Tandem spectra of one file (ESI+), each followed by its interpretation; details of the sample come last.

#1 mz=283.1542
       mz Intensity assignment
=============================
   85.065        17  C5H9O+
   93.070        16   C7H9+
   95.049        43  C6H7O+
   99.044       100 C5H7O2+
  109.065        43  C7H9O+
  123.080        22
  125.096        46
  149.096        18
  153.091        17
  159.117        18 C12H15+
  161.096        18 C11H13O+
  165.091        20
  167.107        25
  187.112        22 C13H15O+
  189.091        20 C12H13O2+
  205.122        35 C13H17O2+
  207.102        26 C12H15O3+
  219.138        18 C14H19O2+
  223.133        20 C13H19O3+
  229.123        24 C15H17O2+
  247.133        51 C15H19O3+
  265.144        68 C15H21O4+
Result: Composition C15H23O5+; not identified further. (p = 1.00). tR 4.5 min.

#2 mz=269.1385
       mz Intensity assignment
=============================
   93.070        25   C7H9+
   95.049        27  C6H7O+
   99.044       100 C5H7O2+
  107.086        27  C8H11+
  109.065        43  C7H9O+
  111.044        26 C6H7O2+
  111.080        21 C7H11O+
  123.080        48
  125.060        28
  135.080        96
  145.101        29
  149.096        24
  173.096        35 C12H13O+
  187.112        31 C13H15O+
  191.107        45 C12H15O2+
  205.122        48 C13H17O2+
  215.107        30 C14H15O2+
  215.143        26
  223.133        23 C13H19O3+
  233.117        82 C14H17O3+
  233.153        31
  251.128        61 C14H19O4+
Result: Composition C14H21O5+; not identified further. (p = 1.00). tR 4.5 min.

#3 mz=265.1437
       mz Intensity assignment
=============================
   85.065        12  C5H9O+
   93.070        15   C7H9+
   95.049        13  C6H7O+
   99.044        49 C5H7O2+
  107.086        19  C8H11+
  109.065        68  C7H9O+
  123.080        16
  131.007        70
  149.096        12
  151.075       100 C9H11O2+
  159.117        12 C12H15+
  161.096        14 C11H13O+
  165.091        14
  187.112        19 C13H15O+
  189.049        49
  189.091        41 C12H13O2+
  201.127        13 C14H17O+
  205.122        24 C13H17O2+
  207.102        13 C12H15O3+
  229.122        21 C15H17O2+
  247.133        31 C15H19O3+
  265.143        46 precursor
Result: Composition C15H21O4+; not identified further. (p = 1.00). tR 4.5 min.

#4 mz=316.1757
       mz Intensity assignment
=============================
   95.049        12  C6H7O+
   97.065         7  C6H9O+
   99.044       100 C5H7O2+
  109.065         9  C7H9O+
  125.060        15
  135.080         5
  139.075         6
  151.075         6 C9H11O2+
  153.091        10
  163.075         8 C10H11O2+
  165.091        17
  181.086         6 C10H13O3+
  183.101        15 C10H15O3+
  199.096         7 C10H15O4+
  203.107        10 C13H15O2+
  217.122         7 C14H17O2+
  221.117        17 C13H17O3+
  235.133         6 C14H19O3+
  245.117        19 C15H17O3+
  263.128        38 C15H19O4+
  281.139        60 C15H21O5+
  299.131         6
Result: Composition C15H26NO6+; not identified further. (p = 1.00). tR 4.6 min.

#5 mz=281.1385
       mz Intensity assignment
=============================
   95.049        21  C6H7O+
   99.044       100 C5H7O2+
  109.065        22  C7H9O+
  123.080        11
  125.060        12
  135.080        13
  137.060        10 C8H9O2+
  151.075         9 C9H11O2+
  161.096        12 C11H13O+
  163.075        15 C10H11O2+
  165.091        16
  175.112        17 C12H15O+
  177.091         9 C11H13O2+
  199.112         9 C14H15O+
  203.107        26 C13H15O2+
  205.086        10 C12H13O3+
  217.122        16 C14H17O2+
  221.117        18 C13H17O3+
  235.133        10 C14H19O3+
  245.117        28 C15H17O3+
  263.128        42 C15H19O4+
  281.139        23 precursor
Result: Composition C15H21O5+; not identified further. (p = 1.00). tR 4.6 min.

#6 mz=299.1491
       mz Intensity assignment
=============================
   93.070        36   C7H9+
   95.049        19  C6H7O+
   97.065        12  C6H9O+
   99.044       100 C5H7O2+
  105.070        13   C8H9+
  107.086        18  C8H11+
  109.065        19  C7H9O+
  125.042        26
  125.060        21
  131.086        14 C10H11+
  133.101        37
  149.096        18
  151.112        38 C10H15O+
  165.073        23
  165.091        16
  183.084        22
  203.107        13 C13H15O2+
  205.068        13
  221.118        13 C13H17O3+
  245.118        16 C15H17O3+
  263.128        23 C15H19O4+
  281.139        15 C15H21O5+
Result: C15H23O6+; most likely C15H22O6 as [M+H]+. No structure assigned. (p = 0.85). tR 4.6 min.

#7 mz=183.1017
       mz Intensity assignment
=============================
   81.070        21   C6H9+
   93.070        31   C7H9+
   95.049        24  C6H7O+
   95.086        59  C7H11+
   97.065        27  C6H9O+
   99.044        58 C5H7O2+
  105.070        25   C8H9+
  107.049        51  C7H7O+
  109.028        13 C6H5O2+
  109.101        14  C8H13+
  111.080        21 C7H11O+
  119.086        51  C9H11+
  123.080       100
  125.060        64
  127.075        11
  137.060        12 C8H9O2+
  137.096        67
  147.080        45 C10H11O+
  155.107        18 C9H15O2+
  165.055        45
  165.091        90
  183.102        43 precursor
Result: Composition C10H15O3+; not identified further. (p = 1.00). tR 4.6 min.

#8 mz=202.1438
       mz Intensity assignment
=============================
   93.070         3
   95.085         2
  105.070         3
  107.085        33  C8H11+
  109.065        10  C7H9O+
  121.101        15
  131.085         3
  139.112         6 C9H15O+
  149.096        38
  167.107       100
  185.117        11 C10H17O3+
Result: C10H20NO3+; most likely C10H16O3 as [M+NH4]+. No structure assigned. Likely class: Lactones. (p = 0.99). tR 4.6 min.
Chance of each structure for C10H16O3 [M+NH4]+: CC(=O)CCCCC1CCC(=O)O1 (in silico) 17% | CC(=O)CCC1CC(=O)OC1(C)C 3% | 6,6-dimethyl-5-(2-oxopropyl)oxan-2-one, CC(=O)CC1CCC(=O)OC1(C)C 3% | not listed 77%

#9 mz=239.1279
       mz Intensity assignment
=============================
   93.070        24   C7H9+
   95.049        76  C6H7O+
   99.044        61 C5H7O2+
  109.065        37  C7H9O+
  119.086        24  C9H11+
  121.065        21
  123.080        25
  133.101        44
  135.080        34
  137.060        27
  151.112        51 C10H15O+
  157.101        26 C12H13+
  161.096        67 C11H13O+
  163.075        37 C10H11O2+
  175.112        67 C12H15O+
  179.107        91 C11H15O2+
  181.086        44 C10H13O3+
  185.096        22 C13H13O+
  193.122        33 C12H17O2+
  203.107       100 C13H15O2+
  221.117        91 C13H17O3+
  239.128        51 precursor
Result: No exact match. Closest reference: artemisinin, CC1CCC2C(C)C(=O)OC3OC4(C)CCC1C32OO4 ([M+H-H2O]+ 265.1434), shifted by -26.0157 (-C2H2). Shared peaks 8, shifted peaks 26. Ion formula C13H19O4+. The link is tentative. tR 4.6 min.

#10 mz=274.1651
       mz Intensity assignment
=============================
   95.049        12  C6H7O+
   99.044        17 C5H7O2+
  109.065         8  C7H9O+
  133.101        15
  139.075         8
  151.112        22 C10H15O+
  161.096        15 C11H13O+
  169.122         7 C10H17O2+
  175.112        28 C12H15O+
  177.127         8 C12H17O+
  179.107        29 C11H15O2+
  181.086        15 C10H13O3+
  183.102         8 C10H15O3+
  185.096         7 C13H13O+
  193.122        20 C12H17O2+
  195.138        14 C12H19O2+
  203.107        64 C13H15O2+
  209.117        12 C12H17O3+
  215.128        14 C11H19O4+
  221.117        85 C13H17O3+
  239.128       100 C13H19O4+
  257.138        45 C13H21O5+
Result: Composition C13H24NO5+; not identified further. (p = 1.00). tR 4.5 min.

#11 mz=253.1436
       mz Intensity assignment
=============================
   85.065        41  C5H9O+
   93.070        32   C7H9+
   95.049        37  C6H7O+
   99.044        81 C5H7O2+
  107.086        33  C8H11+
  109.065        67  C7H9O+
  123.080        38
  125.060        69
  135.080        36
  149.096        33
  159.081        33 C11H11O+
  175.112        71 C12H15O+
  177.091        44 C11H13O2+
  189.127        59 C13H17O+
  193.122        41 C12H17O2+
  199.112        40 C14H15O+
  207.138        39 C13H19O2+
  209.117        88 C12H17O3+
  217.122        90 C14H17O2+
  235.096        40
  235.133       100 C14H19O3+
  253.143        39 precursor
Result: Composition C14H21O4+; not identified further. (p = 1.00). tR 4.5 min.

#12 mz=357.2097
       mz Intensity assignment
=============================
   79.054        17   C6H7+
   95.049         5  C6H7O+
   95.086         7  C7H11+
   99.044        32 C5H7O2+
  105.070         6   C8H9+
  107.086       100  C8H11+
  109.065        19  C7H9O+
  111.080         5 C7H11O+
  123.080        13
  125.096        25
  135.080         6
  141.091        18 C8H13O2+
  153.091         8
  157.101         7 C12H13+
  159.117        24 C12H15+
  167.107        48
  177.127         9 C12H17O+
  199.148        11
  217.159        14 C15H21O+
  235.169        24 C15H23O2+
  295.191        15 C17H27O4+
  357.209        13 precursor
Result: Formula only (level 4): ion C19H33O4S+; adduct uncertain. tR 4.5 min.

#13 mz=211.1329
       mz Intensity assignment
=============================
   93.070        76   C7H9+
   95.049        22  C6H7O+
   95.085        16  C7H11+
   99.044        91 C5H7O2+
  105.070        21   C8H9+
  107.085        22  C8H11+
  109.065        26  C7H9O+
  109.101        16  C8H13+
  111.080        15 C7H11O+
  121.065        19
  123.080        19
  133.101        78
  135.080        98
  147.080        14 C10H11O+
  147.117        16 C11H15+
  151.112        46 C10H15O+
  153.091        32
  165.091        35
  175.112        50 C12H15O+
  193.086        17
  193.122       100 C12H17O2+
  211.133        38 precursor
Result: Composition C12H19O3+; not identified further. (p = 1.00). tR 4.6 min.

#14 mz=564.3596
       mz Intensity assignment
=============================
   87.044        11 C4H7O2+
   89.060       100 C4H9O2+ (piece *CCOCCO)
  131.070         4 C6H11O3+
  133.086        71
  175.097         2 C8H15O4+
  177.112        19 C8H17O4+ (piece *CCOCCOCCOCCO)
  221.138         3 C10H21O5+ (piece *CCOCCOCCOCCOCCO)
  547.333         8 C24H51O13+
Result: C24H50O13, seen as [M+NH4]+. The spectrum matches dodecaethylene glycol, C(COCCOCCOCCO)OCCOCCOCCOCCOCCOCCOCCOCCO (MSI level 2). Belongs to Organic oxygen compounds / Organooxygen compounds. tR 4.5 min.

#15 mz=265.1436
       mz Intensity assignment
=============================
   85.065        32  C5H9O+
   93.070        33   C7H9+
   95.049        32  C6H7O+
   99.044       100 C5H7O2+
  109.065        49  C7H9O+
  123.080        32
  135.080        23
  145.101        23
  147.080        28 C10H11O+
  151.075        26 C9H11O2+
  159.117        26 C12H15+
  161.096        31 C11H13O+
  165.091        28
  187.112        44 C13H15O+
  189.091        69 C12H13O2+
  201.127        23 C14H17O+
  205.122        54 C13H17O2+
  207.102        31 C12H15O3+
  229.122        42 C15H17O2+
  247.097        25
  247.133        69 C15H19O3+
  265.143        85 precursor
Result: Composition C15H21O4+; not identified further. (p = 1.00). tR 4.6 min.

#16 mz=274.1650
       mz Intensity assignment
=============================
   95.049         9  C6H7O+
   99.044        11 C5H7O2+
  133.101        17
  135.117         6 C10H15+
  151.112        30 C10H15O+
  157.101         7 C12H13+
  159.080         6 C11H11O+
  161.096        12 C11H13O+
  169.122        10 C10H17O2+
  175.112        27 C12H15O+
  177.127         8 C12H17O+
  179.107        32 C11H15O2+
  181.086        19 C10H13O3+
  185.096         8 C13H13O+
  193.122        19 C12H17O2+
  195.138        14 C12H19O2+
  203.107        64 C13H15O2+
  211.133         7 C12H19O3+
  215.128        20 C11H19O4+
  221.117        83 C13H17O3+
  239.128       100 C13H19O4+
  257.138        50 C13H21O5+
Result: C13H24NO5+; most likely C13H20O5 as [M+NH4]+. No structure assigned. (p = 0.98). tR 4.6 min.

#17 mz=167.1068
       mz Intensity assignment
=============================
   79.054        10   C6H7+
   81.070        10   C6H9+
   91.054         3
   93.070        13   C7H9+
   95.086         3
   97.065         4
  105.070         9   C8H9+
  107.086       100  C8H11+
  109.065        28  C7H9O+
  121.101        29
  127.075         4
  131.086         6 C10H11+
  139.112         3
  149.096        77
  167.107        53
Result: Composition C10H15O2+; not identified further. May be an in-source fragment. (p = 1.00). tR 4.5 min.

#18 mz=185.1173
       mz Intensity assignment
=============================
   79.054         8   C6H7+
   81.070         9   C6H9+
   85.065         2
   91.054         3   C7H7+
   93.070        13   C7H9+
   95.086         6  C7H11+
   97.065         3  C6H9O+
  105.070        11   C8H9+
  107.086       100  C8H11+
  109.065        39  C7H9O+
  111.044         5 C6H7O2+
  121.101        47
  125.096         4
  127.075         2
  131.086         9 C10H11+
  139.112        12 C9H15O+
  149.096        73
  167.107        65
Result: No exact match. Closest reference: Loliolide, CC1(C)CC(O)CC2(C)OC(=O)C=C12 ([M+H]+ 197.1172), shifted by -12.0000 (-C). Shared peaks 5, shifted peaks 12. That gives C10H16O3 ([M+H]+). The formula is firmer than the structure. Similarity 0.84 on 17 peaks. tR 4.5 min.

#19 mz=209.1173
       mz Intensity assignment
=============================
   93.070        21   C7H9+
   95.049        24  C6H7O+
   99.044        32 C5H7O2+
  105.070        18   C8H9+
  107.086        32  C8H11+
  109.065        71  C7H9O+
  121.065        15
  121.101        23
  123.080        19
  125.060        21
  131.086        23 C10H11+
  135.081        26
  145.101        35
  149.096        67
  151.075       100 C9H11O2+
  163.075        25 C10H11O2+
  163.112        30 C11H15O+
  173.096        31 C12H13O+
  191.070        17
  191.107        55 C12H15O2+
  194.076        13
  209.117        39 precursor
Result: Composition C12H17O3+; not identified further. (p = 1.00). tR 4.5 min.

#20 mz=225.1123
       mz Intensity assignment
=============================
   79.054        35   C6H7+
   93.070        26   C7H9+
   95.049        75  C6H7O+
   95.086        27  C7H11+
   97.065        32  C6H9O+
   99.044        85 C5H7O2+
  105.070        34   C8H9+
  109.065        53  C7H9O+
  111.080        24 C7H11O+
  119.086        68  C9H11+
  121.065        37
  123.080        72
  133.101        24
  137.096        31
  147.080        64 C10H11O+
  161.096        62 C11H13O+
  165.091        74
  179.107        72 C11H15O2+
  189.091        48 C12H13O2+
  207.102       100 C12H15O3+
  207.137        32
  225.112        26 precursor
Result: Composition C12H17O4+; not identified further. (p = 1.00). tR 4.5 min.

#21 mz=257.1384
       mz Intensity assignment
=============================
   81.070        16   C6H9+
   93.070        16   C7H9+
   95.049        29  C6H7O+
   95.086        16  C7H11+
   99.044        42 C5H7O2+
  105.070        16   C8H9+
  109.065        23  C7H9O+
  111.080        16 C7H11O+
  119.086        18  C9H11+
  123.080        17
  133.101        41
  151.112        52 C10H15O+
  157.101        18 C12H13+
  161.096        35 C11H13O+
  165.091        16
  175.112        60 C12H15O+
  179.107        49 C11H15O2+
  193.122        33 C12H17O2+
  203.107       100 C13H15O2+
  215.128        17 C11H19O4+
  221.117        94 C13H17O3+
  239.128        68 C13H19O4+
Result: Composition C13H21O5+; not identified further. (p = 1.00). tR 4.5 min.

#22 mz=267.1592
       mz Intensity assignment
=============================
   83.049         7  C5H7O+
   93.070         5   C7H9+
   95.049        19  C6H7O+
   99.044        26 C5H7O2+
  105.070         5   C8H9+
  107.085        18  C8H11+
  109.065        39  C7H9O+
  123.080        25
  125.060         7
  127.075        16
  131.085        12 C10H11+
  149.096       100
  153.091         7
  171.117         8 C13H15+
  173.096         6 C12H13O+
  189.127        27 C13H17O+
  191.107         6 C12H15O2+
  213.127        12 C15H17O+
  231.138        30 C15H19O2+
  249.112         8
  249.149        11 C15H21O3+
  267.159         6 precursor
Result: Composition C15H23O4+; not identified further. (p = 1.00). tR 4.6 min.

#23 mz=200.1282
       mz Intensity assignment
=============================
   79.054         2
   81.070         3
   93.070         7   C7H9+
   95.049        19  C6H7O+
   95.085         3
  105.070         5   C8H9+
  107.049       100  C7H7O+
  119.085        15  C9H11+
  123.080         6
  137.096         8
  147.080        43 C10H11O+
  165.091        93
  183.101        15 C10H15O3+
Result: Composition C10H18NO3+; not identified further. (p = 1.00). tR 4.5 min.

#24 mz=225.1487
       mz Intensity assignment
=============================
   93.070        34   C7H9+
   97.065        39  C6H9O+
   99.044       100 C5H7O2+
  105.070        38   C8H9+
  107.085        43  C8H11+
  109.065        58  C7H9O+
  119.086        56  C9H11+
  123.080        51
  125.096        81
  133.101        33
  147.080        46 C10H11O+
  147.117        56 C11H15+
  149.096        44
  161.096        54 C11H13O+
  165.091        62
  167.107        66
  171.117        37 C13H15+
  177.127        79 C12H17O+
  179.107        68 C11H15O2+
  189.127        66 C13H17O+
  207.102        72
  207.138        98 C13H19O2+
Result: C13H21O3+; most likely C13H20O3 as [M+H]+. No structure assigned. (p = 0.90). tR 4.6 min.

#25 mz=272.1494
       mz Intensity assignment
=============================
   95.049        15  C6H7O+
   97.065        36  C6H9O+
   99.044        39 C5H7O2+
  107.086         8  C8H11+
  121.065         8
  127.075        10
  131.086         8 C10H11+
  139.075        14
  141.055        15 C7H9O3+
  149.096        27
  159.080        68 C11H11O+
  173.096        46 C12H13O+
  177.091        27 C11H13O2+
  179.070        10 C10H11O3+
  191.107        34 C12H15O2+
  195.102        29 C11H15O3+
  201.091        19 C13H13O2+
  209.117        17 C12H17O3+
  219.102        85 C13H15O3+
  219.134        11
  237.112       100 C13H17O4+
  255.123        84 C13H19O5+
Result: C13H22NO5+; most likely C13H18O5 as [M+NH4]+. No structure assigned. (p = 0.95). tR 4.6 min.

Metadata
Source given for the study: environmental samples
Acquired on: Q Exactive
Study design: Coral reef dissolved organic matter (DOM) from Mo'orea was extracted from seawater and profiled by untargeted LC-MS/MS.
Setting: coral reef, Mo'orea
Method: Q Exactive LC-MS/MS, PPL extract
Material: seawater DOM (PPL extract)
Dataset: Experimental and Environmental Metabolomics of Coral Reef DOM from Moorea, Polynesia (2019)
